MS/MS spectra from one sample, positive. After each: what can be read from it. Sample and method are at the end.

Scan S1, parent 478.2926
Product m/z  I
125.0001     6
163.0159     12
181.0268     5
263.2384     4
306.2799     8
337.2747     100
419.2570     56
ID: LPE 18:2, C23H44NO7P, [M+H]+; lysophosphatidylethanolamine by its class-specific fragments. Eluted at 433 s.
Assigned peaks: 163.0159 C5H8O4P+; 181.0268 C5H10O5P+; 263.2384 C18H31O+; 306.2799 C20H36NO+; 337.2747 C21H37O3+; 419.2570 C21H40O6P+

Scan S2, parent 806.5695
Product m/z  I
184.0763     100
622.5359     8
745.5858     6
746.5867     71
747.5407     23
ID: Likely formula C46H80NO8P ([M+H]+, ion C46H81NO8P+). Confidence 0.99. Eluted at 1116 s.
Assigned peaks: 184.0763 C12H10NO+

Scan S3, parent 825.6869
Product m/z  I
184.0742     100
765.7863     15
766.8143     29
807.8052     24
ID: Precursor ion composition C48H94N2O6P+; no structure assigned. Eluted at 1367 s.
Assigned peaks: 184.0742 C5H15NO4P+

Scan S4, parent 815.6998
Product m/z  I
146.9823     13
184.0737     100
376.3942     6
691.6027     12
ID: [M+H]+ of SM 42:1;O2, C47H95N2O6P. Confidence 0.94. Eluted at 1439 s.
Assigned peaks: 184.0737 C5H15NO4P+; 376.3942 C26H50N+; 691.6027 C40H84O6P+

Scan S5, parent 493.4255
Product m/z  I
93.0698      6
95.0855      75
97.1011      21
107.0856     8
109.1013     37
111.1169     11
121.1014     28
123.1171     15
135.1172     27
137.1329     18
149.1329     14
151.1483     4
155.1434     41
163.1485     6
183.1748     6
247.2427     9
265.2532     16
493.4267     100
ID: Ion formula C31H57O4+; adduct and structure open. Confidence 0.98. Eluted at 1601 s.
Assigned peaks: 93.0698 C7H9+; 95.0855 C7H11+; 97.1011 C7H13+; 107.0856 C8H11+; 109.1013 C8H13+; 111.1169 C8H15+; 121.1014 C9H13+; 123.1171 C9H15+; 135.1172 C10H15+; 137.1329 C10H17+; 149.1329 C11H17+; 151.1483 C11H19+; 155.1434 C10H19O+; 163.1485 C12H19+; 183.1748 C12H23O+; 247.2427 C18H31+; 265.2532 C18H33O+; 493.4267 C31H57O4+ (precursor)

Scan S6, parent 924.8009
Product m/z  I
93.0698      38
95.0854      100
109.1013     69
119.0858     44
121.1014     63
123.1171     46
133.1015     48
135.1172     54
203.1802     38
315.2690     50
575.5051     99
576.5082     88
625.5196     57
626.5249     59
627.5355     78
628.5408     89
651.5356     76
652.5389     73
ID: Ion formula C59H106NO6+; adduct and structure open. Confidence 1.00. Eluted at 1652 s.
Assigned peaks: 93.0698 C7H9+; 95.0854 C7H11+; 109.1013 C8H13+; 119.0858 C9H11+; 121.1014 C9H13+; 123.1171 C9H15+; 133.1015 C10H13+; 135.1172 C10H15+; 203.1802 C15H23+; 315.2690 C22H35O+; 575.5051 C37H67O4+; 625.5196 C41H69O4+; 626.5249 C41H70O4+•; 627.5355 C41H71O4+; 628.5408 C41H72O4+•; 651.5356 C43H71O4+

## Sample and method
Mass spectrometer: LTQ Velos ETD
Study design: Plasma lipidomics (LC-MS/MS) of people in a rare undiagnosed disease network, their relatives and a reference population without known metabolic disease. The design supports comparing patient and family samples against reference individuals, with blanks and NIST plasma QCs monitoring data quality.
Method: LC-MS/MS lipidomics positive mode
Run type: pooled QC
Dataset: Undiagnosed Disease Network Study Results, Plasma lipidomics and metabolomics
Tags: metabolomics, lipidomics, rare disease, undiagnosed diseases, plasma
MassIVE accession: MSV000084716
